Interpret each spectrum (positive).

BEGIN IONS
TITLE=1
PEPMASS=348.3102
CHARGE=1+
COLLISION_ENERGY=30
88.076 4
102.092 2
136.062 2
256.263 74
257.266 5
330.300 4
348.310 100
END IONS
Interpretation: Ion formula C19H42NO4+; adduct and structure open. (p = 0.97). RT 12.0 min.
Candidates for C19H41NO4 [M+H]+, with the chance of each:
  CCCCCCCCCCCCN(CCO)CCOCC(O)CO (in silico) 0.13
  not listed 0.87
Peak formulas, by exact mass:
  88.076 C4H10NO+
  256.263 C16H34NO+ (loss of C3H8O3)
  330.300 C19H40NO3+ (loss of H2O)
  348.310 C19H42NO4+ precursor

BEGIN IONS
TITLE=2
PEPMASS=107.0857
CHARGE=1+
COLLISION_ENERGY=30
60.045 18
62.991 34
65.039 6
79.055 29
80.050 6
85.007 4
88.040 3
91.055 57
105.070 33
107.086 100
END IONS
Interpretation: Ion formula C8H11+; adduct and structure open. (p = 0.94). RT 12.0 min.
Peak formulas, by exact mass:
  65.039 C5H5+ (loss of C3H6)
  79.055 C6H7+ (loss of C2H4)
  91.055 C7H7+ (loss of CH4)
  107.086 C8H11+ precursor

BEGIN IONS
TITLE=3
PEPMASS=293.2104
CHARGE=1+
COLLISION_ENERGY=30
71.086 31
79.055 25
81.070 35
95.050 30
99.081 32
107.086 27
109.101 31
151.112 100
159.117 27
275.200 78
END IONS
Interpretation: Ion formula C18H29O3+; adduct and structure open. (p = 1.00). RT 12.0 min.
Peak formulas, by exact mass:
  71.086 C5H11+
  79.055 C6H7+
  81.070 C6H9+
  95.050 C6H7O+
  99.081 C6H11O+
  107.086 C8H11+
  109.101 C8H13+
  151.112 C10H15O+
  159.117 C12H15+
  275.200 C18H27O2+ (loss of H2O)

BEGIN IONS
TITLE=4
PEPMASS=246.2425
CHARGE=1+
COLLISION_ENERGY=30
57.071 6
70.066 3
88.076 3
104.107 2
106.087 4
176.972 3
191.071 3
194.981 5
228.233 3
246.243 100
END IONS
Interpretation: Ion formula C14H32NO2+; adduct and structure open. (p = 1.00). RT 12.0 min.
Peak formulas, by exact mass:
  57.071 C4H9+
  228.233 C14H30NO+ (loss of H2O)
  246.243 C14H32NO2+ precursor

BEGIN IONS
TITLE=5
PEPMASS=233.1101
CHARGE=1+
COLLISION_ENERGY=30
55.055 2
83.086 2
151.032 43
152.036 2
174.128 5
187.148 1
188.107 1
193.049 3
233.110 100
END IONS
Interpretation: Likely formula C13H16N2S ([M+H]+, ion C13H17N2S+). (p = 0.98). RT 12.1 min.
Candidates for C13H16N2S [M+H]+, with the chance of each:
  N-Cyclohexyl-1,3-benzothiazol-2-amine, c1ccc2sc(NC3CCCCC3)nc2c1 0.30
  not listed 0.70
Peak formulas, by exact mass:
  83.086 C6H11+
  151.032 C7H7N2S+ (loss of C6H10)
  174.128 C12H16N+ (loss of CHNS)
  233.110 C13H17N2S+ precursor

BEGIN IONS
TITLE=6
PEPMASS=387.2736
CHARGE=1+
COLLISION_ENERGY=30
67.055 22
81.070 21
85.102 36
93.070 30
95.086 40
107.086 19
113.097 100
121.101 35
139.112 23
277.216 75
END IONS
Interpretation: Likely formula C21H38O6 ([M+H]+, ion C21H39O6+). (p = 0.72). RT 12.1 min.
Peak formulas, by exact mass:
  67.055 C5H7+
  81.070 C6H9+
  85.102 C6H13+
  93.070 C7H9+
  95.086 C7H11+
  107.086 C8H11+
  113.097 C7H13O+
  121.101 C9H13+
  139.112 C9H15O+
  277.216 C18H29O2+

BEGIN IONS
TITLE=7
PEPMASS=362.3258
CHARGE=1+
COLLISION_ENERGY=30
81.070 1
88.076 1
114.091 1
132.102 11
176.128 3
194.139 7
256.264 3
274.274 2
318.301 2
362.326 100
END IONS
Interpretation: Ion formula C20H44NO4+; adduct and structure open. (p = 1.00). RT 12.1 min.
Peak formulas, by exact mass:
  81.070 C6H9+
  88.076 C4H10NO+
  114.091 C6H12NO+
  132.102 C6H14NO2+
  176.128 C8H18NO3+
  194.139 C8H20NO4+
  256.264 C16H34NO+
  274.274 C16H36NO2+ (loss of C4H8O2)
  318.301 C18H40NO3+ (loss of C2H4O)
  362.326 C20H44NO4+ precursor

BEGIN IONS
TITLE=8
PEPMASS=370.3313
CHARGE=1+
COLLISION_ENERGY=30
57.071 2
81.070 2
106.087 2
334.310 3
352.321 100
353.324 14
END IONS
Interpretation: Ion formula C22H44NO3+; adduct and structure open. (p = 0.99). RT 12.2 min.
Peak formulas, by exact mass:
  352.321 C22H42NO2+ (loss of H2O)

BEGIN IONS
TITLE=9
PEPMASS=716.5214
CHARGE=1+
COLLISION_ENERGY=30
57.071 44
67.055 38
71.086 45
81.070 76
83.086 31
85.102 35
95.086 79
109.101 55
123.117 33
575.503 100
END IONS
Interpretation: Ion formula C39H75NO8P+; adduct and structure open. (p = 1.00). RT 12.2 min.
Peak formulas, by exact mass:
  57.071 C4H9+
  67.055 C5H7+
  71.086 C5H11+
  81.070 C6H9+
  83.086 C6H11+
  85.102 C6H13+
  95.086 C7H11+
  109.101 C8H13+
  123.117 C9H15+
  575.503 C37H67O4+

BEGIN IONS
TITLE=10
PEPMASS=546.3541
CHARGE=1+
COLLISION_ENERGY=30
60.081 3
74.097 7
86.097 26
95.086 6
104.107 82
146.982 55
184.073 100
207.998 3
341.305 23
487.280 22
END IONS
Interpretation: Ion formula C26H54NNaO7P+; adduct and structure open. Likely class: Glycerophospholipids. (p = 1.00). RT 12.2 min.
Peak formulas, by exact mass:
  74.097 C4H12N+
  86.097 C5H12N+
  95.086 C7H11+
  104.107 C5H14NO+
  146.982 C2H5NaO4P+
  341.305 C21H41O3+
  487.280 C23H45NaO7P+ (loss of C3H9N)

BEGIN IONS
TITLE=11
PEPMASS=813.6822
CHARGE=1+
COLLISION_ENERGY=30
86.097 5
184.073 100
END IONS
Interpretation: Likely formula C47H93N2O6P ([M+H]+, ion C47H94N2O6P+). Likely class: Sphingolipids. (p = 0.97). RT 12.2 min.
Peak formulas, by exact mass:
  86.097 C5H12N+
  184.073 C5H15NO4P+

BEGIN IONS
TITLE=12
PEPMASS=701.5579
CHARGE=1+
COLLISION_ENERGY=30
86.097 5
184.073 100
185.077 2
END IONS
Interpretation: Fragments are those of a sphingomyelin. Mass fits SM 34:2;O2, C39H77N2O6P, as [M+H]+. RT 12.3 min.
Peak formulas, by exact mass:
  86.097 C5H12N+
  184.073 C5H15NO4P+

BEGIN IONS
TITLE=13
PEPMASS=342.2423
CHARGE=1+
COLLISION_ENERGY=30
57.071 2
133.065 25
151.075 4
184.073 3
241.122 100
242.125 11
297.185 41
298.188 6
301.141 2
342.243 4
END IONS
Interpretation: Level 4: C22H32NO2+. RT 12.3 min.
Peak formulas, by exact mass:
  133.065 C9H9O+
  151.075 C9H11O2+
  241.122 C16H17O2+
  297.185 C20H25O2+ (loss of C2H7N)
  342.243 C22H32NO2+ precursor

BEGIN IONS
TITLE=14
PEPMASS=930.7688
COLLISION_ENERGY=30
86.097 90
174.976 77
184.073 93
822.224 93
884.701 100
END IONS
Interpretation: Unknown. RT 12.3 min.

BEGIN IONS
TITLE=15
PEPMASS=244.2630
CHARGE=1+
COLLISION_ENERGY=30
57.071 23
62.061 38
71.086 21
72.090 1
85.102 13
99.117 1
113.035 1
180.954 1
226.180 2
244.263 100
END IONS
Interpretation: Likely formula C15H33NO ([M+H]+, ion C15H34NO+). (p = 0.99). RT 12.4 min.
Candidates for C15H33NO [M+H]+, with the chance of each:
  2-(tridecan-2-ylamino)ethanol, CCCCCCCCCCCC(C)NCCO 0.16
  not listed 0.84
Peak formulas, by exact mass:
  57.071 C4H9+
  62.061 C2H8NO+
  71.086 C5H11+
  85.102 C6H13+
  244.263 C15H34NO+ precursor

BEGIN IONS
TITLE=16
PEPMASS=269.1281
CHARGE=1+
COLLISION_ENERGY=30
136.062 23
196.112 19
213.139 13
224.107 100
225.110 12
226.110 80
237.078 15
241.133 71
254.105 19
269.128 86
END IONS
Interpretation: Likely formula C16H16N2O2 ([M+H]+, ion C16H17N2O2+). (p = 0.85). RT 12.4 min.
Peak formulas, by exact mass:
  196.112 C14H14N+ (loss of C2H3NO2)
  213.139 C14H17N2+ (loss of C2O2)
  224.107 C15H14NO+ (loss of CH3NO)
  226.110 C14H14N2O+•
  241.133 C15H17N2O+ (loss of CO)
  254.105 C15H14N2O2+•
  269.128 C16H17N2O2+ precursor

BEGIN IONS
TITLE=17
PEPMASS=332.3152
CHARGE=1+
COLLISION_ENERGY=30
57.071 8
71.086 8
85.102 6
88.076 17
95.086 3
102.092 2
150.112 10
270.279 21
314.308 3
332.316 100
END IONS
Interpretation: Ion formula C19H42NO3+; adduct and structure open. (p = 1.00). RT 12.4 min.
Peak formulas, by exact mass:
  57.071 C4H9+
  71.086 C5H11+
  85.102 C6H13+
  88.076 C4H10NO+
  95.086 C7H11+
  102.092 C5H12NO+
  150.112 C6H16NO3+
  270.279 C17H36NO+ (loss of C2H6O2)
  332.316 C19H42NO3+ precursor

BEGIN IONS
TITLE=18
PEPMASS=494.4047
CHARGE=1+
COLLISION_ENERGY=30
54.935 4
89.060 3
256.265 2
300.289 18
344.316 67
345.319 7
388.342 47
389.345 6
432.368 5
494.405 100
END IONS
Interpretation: Likely formula C26H55NO7 ([M+H]+, ion C26H56NO7+). (p = 0.94). RT 12.4 min.
Candidates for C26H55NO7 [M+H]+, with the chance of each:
  CCCCCCCCCCCCN(CCOCCOCCO)CCOCCOCCOCCO (in silico) 0.22
  not listed 0.78
Peak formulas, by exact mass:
  300.289 C18H38NO2+
  344.316 C20H42NO3+
  388.342 C22H46NO4+
  432.368 C24H50NO5+ (loss of C2H6O2)
  494.405 C26H56NO7+ precursor

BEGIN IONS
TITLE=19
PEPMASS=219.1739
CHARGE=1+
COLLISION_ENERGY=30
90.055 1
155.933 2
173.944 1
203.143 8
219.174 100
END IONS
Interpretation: Ion formula C15H23O+; adduct and structure open. (p = 0.93). RT 12.4 min.
Peak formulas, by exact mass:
  203.143 C14H19O+ (loss of CH4)
  219.174 C15H23O+ precursor

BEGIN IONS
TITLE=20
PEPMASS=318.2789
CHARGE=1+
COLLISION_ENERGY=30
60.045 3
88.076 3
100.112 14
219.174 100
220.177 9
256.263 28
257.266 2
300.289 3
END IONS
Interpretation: Ion formula C21H36NO+; adduct and structure open. (p = 1.00). RT 12.4 min.
Peak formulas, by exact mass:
  100.112 C6H14N+
  219.174 C15H23O+ (loss of C6H13N)

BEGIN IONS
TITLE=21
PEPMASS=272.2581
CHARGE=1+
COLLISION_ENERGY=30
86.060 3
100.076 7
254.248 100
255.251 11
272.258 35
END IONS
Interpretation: Ion formula C16H34NO2+; adduct and structure open. (p = 1.00). RT 12.4 min.
Peak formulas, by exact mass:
  100.076 C5H10NO+
  254.248 C16H32NO+ (loss of H2O)
  272.258 C16H34NO2+ precursor

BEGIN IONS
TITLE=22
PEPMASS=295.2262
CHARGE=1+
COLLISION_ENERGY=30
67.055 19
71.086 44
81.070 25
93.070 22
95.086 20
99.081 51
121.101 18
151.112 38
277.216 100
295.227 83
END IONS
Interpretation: Ion formula C18H31O3+; adduct and structure open. (p = 1.00). RT 12.4 min.
Peak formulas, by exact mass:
  67.055 C5H7+
  71.086 C5H11+
  81.070 C6H9+
  93.070 C7H9+
  95.086 C7H11+
  99.081 C6H11O+
  121.101 C9H13+
  151.112 C10H15O+
  277.216 C18H29O2+ (loss of H2O)
  295.227 C18H31O3+ precursor

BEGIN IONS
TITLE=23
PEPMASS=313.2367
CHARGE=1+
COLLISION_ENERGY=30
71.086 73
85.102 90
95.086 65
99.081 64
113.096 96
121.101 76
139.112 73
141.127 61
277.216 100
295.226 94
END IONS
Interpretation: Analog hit: FA 18:1;O2 | [M+H-H2O]+ | delta +15.9949 | +O. 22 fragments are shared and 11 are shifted. Ion formula C18H33O4+. Most simply an extra oxygen (hydroxylated or oxidized form), position undetermined. The scaffold is a hypothesis. RT 12.4 min.
Peak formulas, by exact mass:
  71.086 C5H11+
  85.102 C6H13+
  95.086 C7H11+
  99.081 C6H11O+
  113.096 C7H13O+
  121.101 C9H13+
  139.112 C9H15O+
  277.216 C18H29O2+ (loss of 2 H2O)
  295.226 C18H31O3+ (loss of H2O)

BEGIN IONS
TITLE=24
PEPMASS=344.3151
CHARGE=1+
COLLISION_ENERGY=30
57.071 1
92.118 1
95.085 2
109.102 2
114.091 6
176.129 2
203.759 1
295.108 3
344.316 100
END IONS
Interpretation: Ion formula C20H42NO3+; adduct and structure open. (p = 0.96). RT 12.4 min.
Peak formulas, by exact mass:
  57.071 C4H9+
  95.085 C7H11+
  109.102 C8H13+
  114.091 C6H12NO+
  176.129 C8H18NO3+
  344.316 C20H42NO3+ precursor

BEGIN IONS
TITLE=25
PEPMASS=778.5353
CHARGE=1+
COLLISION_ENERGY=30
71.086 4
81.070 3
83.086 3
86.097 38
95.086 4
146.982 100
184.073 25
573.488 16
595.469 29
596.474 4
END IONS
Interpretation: Likely formula C42H78NO8P ([M+Na]+, ion C42H78NNaO8P+). (p = 0.92). RT 12.5 min.
Peak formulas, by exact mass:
  86.097 C5H12N+
  146.982 C2H5NaO4P+

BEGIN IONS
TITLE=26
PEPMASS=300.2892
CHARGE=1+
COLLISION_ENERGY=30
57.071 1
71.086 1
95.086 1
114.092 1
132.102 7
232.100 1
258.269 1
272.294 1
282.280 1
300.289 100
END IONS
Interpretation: Ion formula C18H38NO2+; adduct and structure open. (p = 1.00). RT 12.5 min.
Peak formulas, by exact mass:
  57.071 C4H9+
  71.086 C5H11+
  95.086 C7H11+
  114.092 C6H12NO+
  132.102 C6H14NO2+
  282.280 C18H36NO+ (loss of H2O)
  300.289 C18H38NO2+ precursor

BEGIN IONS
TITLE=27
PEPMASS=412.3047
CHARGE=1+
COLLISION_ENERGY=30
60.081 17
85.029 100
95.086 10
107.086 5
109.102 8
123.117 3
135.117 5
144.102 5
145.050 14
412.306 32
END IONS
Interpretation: CAR 16:2;O, C23H41NO5, [M+H]+; acylcarnitine by its class-specific fragments. RT 12.5 min.
Peak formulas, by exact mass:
  60.081 C3H10N+
  85.029 C4H5O2+
  95.086 C7H11+
  107.086 C8H11+
  109.102 C8H13+
  135.117 C10H15+
  144.102 C7H14NO2+
  145.050 C6H9O4+
  412.306 C23H42NO5+ precursor

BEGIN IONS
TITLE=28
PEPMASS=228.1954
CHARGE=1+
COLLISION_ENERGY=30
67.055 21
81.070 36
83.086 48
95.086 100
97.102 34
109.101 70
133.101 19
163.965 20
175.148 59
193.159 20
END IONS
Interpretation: Ion formula C13H26NO2+; adduct and structure open. (p = 1.00). RT 12.5 min.
Peak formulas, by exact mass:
  67.055 C5H7+
  81.070 C6H9+
  83.086 C6H11+
  95.086 C7H11+
  97.102 C7H13+
  109.101 C8H13+
  133.101 C10H13+ (loss of C3H13NO2)
  175.148 C13H19+ (loss of 2 H2O + NH3)
  193.159 C13H21O+ (loss of H2O + NH3)

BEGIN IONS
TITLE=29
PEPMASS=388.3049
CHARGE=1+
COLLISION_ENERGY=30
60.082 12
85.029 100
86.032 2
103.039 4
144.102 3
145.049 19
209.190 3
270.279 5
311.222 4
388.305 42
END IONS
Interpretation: Lipid: CAR 14:0;O (C21H41NO5, [M+H]+). RT 12.5 min.
Peak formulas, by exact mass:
  60.082 C3H10N+
  85.029 C4H5O2+
  103.039 C4H7O3+
  145.049 C6H9O4+
  270.279 C17H36NO+
  388.305 C21H42NO5+ precursor

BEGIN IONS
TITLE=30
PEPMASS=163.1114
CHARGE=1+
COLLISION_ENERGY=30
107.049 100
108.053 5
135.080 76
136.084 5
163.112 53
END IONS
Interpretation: Ion formula C11H15O+; adduct and structure open. (p = 1.00). RT 12.5 min.
Candidates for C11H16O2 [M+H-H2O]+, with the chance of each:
  1-(4-ethoxyphenyl)propan-1-ol, CCOc1ccc(C(O)CC)cc1 0.18
  not listed 0.82
Peak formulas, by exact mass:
  107.049 C7H7O+ (loss of C4H8)
  135.080 C9H11O+ (loss of C2H4)
  163.112 C11H15O+ precursor

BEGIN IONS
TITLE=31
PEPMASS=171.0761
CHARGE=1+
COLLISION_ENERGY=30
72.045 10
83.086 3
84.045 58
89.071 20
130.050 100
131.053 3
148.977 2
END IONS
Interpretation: Ion formula C7H11N2O3+; adduct and structure open. Likely class: Carboxylic acids and derivatives. (p = 1.00). RT 12.5 min.
Candidates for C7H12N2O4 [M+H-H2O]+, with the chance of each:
  Aceglutamide, CC(=O)NC(CCC(N)=O)C(=O)O 0.30
  not listed 0.70
Peak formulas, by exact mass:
  72.045 C3H6NO+ (loss of C4H5NO2)
  84.045 C4H6NO+ (loss of C3H5NO2)
  89.071 C3H9N2O+ (loss of C4H2O2)
  130.050 C5H8NO3+ (loss of C2H3N)

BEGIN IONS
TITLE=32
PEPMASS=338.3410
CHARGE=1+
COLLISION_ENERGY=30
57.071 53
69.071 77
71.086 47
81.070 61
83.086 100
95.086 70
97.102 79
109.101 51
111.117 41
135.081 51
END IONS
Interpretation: Ion formula C22H44NO+; adduct and structure open. (p = 1.00). RT 12.6 min.
Peak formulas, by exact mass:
  57.071 C4H9+
  69.071 C5H9+
  71.086 C5H11+
  81.070 C6H9+
  83.086 C6H11+
  95.086 C7H11+
  97.102 C7H13+
  109.101 C8H13+
  111.117 C8H15+

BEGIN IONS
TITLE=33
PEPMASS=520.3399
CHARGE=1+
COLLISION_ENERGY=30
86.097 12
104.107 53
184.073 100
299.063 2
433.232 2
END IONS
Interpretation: Level 3: LPC 18:2 | C26H50NO7P | [M+H]+. RT 12.6 min.
Peak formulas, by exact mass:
  86.097 C5H12N+
  104.107 C5H14NO+
  184.073 C5H15NO4P+

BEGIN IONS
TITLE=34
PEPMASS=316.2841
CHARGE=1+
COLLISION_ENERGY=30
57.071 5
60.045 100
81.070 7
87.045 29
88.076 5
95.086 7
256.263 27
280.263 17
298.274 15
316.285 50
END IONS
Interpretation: Likely formula C18H37NO3 ([M+H]+, ion C18H38NO3+). (p = 0.79). RT 12.6 min.
Peak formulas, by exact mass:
  57.071 C4H9+
  60.045 C2H6NO+
  81.070 C6H9+
  87.045 C4H7O2+
  88.076 C4H10NO+
  95.086 C7H11+
  256.263 C16H34NO+ (loss of C2H4O2)
  280.263 C18H34NO+ (loss of 2 H2O)
  298.274 C18H36NO2+ (loss of H2O)
  316.285 C18H38NO3+ precursor

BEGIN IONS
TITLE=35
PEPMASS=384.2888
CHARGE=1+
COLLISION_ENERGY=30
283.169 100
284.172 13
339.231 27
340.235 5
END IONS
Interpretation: Ion formula C25H38NO2+; adduct and structure open. Likely class: Benzene and substituted derivatives. (p = 0.97). RT 12.6 min.
Peak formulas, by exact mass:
  283.169 C19H23O2+
  339.231 C23H31O2+ (loss of C2H7N)

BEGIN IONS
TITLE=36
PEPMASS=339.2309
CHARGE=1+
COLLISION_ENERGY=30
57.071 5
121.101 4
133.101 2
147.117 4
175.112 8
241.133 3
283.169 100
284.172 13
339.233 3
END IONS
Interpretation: Ion formula C23H31O2+; adduct and structure open. (p = 0.92). RT 12.6 min.
Peak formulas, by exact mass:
  57.071 C4H9+
  147.117 C11H15+
  175.112 C12H15O+
  283.169 C19H23O2+ (loss of C4H8)
  339.233 C23H31O2+ precursor

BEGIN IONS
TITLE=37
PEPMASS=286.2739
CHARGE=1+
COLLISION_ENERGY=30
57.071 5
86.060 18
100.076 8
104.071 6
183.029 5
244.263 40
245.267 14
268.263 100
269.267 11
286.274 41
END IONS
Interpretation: Likely formula C17H35NO2 ([M+H]+, ion C17H36NO2+). (p = 0.86). RT 12.6 min.
Peak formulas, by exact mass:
  57.071 C4H9+
  86.060 C4H8NO+
  100.076 C5H10NO+
  104.071 C4H10NO2+
  244.263 C15H34NO+ (loss of C2H2O)
  268.263 C17H34NO+ (loss of H2O)
  286.274 C17H36NO2+ precursor

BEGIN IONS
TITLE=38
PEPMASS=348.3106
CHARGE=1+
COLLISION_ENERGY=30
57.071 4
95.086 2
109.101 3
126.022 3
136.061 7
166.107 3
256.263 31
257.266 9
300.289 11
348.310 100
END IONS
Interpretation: Ion formula C19H42NO4+; adduct and structure open. (p = 0.98). RT 12.6 min.
Peak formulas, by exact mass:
  57.071 C4H9+
  95.086 C7H11+
  109.101 C8H13+
  136.061 C4H10NO4+
  166.107 C6H16NO4+
  256.263 C16H34NO+ (loss of C3H8O3)
  300.289 C18H38NO2+ (loss of CH4O2)
  348.310 C19H42NO4+ precursor

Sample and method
Organism: Mus musculus
MS platform: Thermo Q Exactive Orbitrap
Study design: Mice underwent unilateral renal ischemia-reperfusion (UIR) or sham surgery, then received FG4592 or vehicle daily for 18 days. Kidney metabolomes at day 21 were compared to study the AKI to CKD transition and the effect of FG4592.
Material: kidney
Method: positive mode
Time: day 21 after surgery
Treatment: unilateral ischemia-reperfusion (UIR)
Strain: C57BL/6
Dataset: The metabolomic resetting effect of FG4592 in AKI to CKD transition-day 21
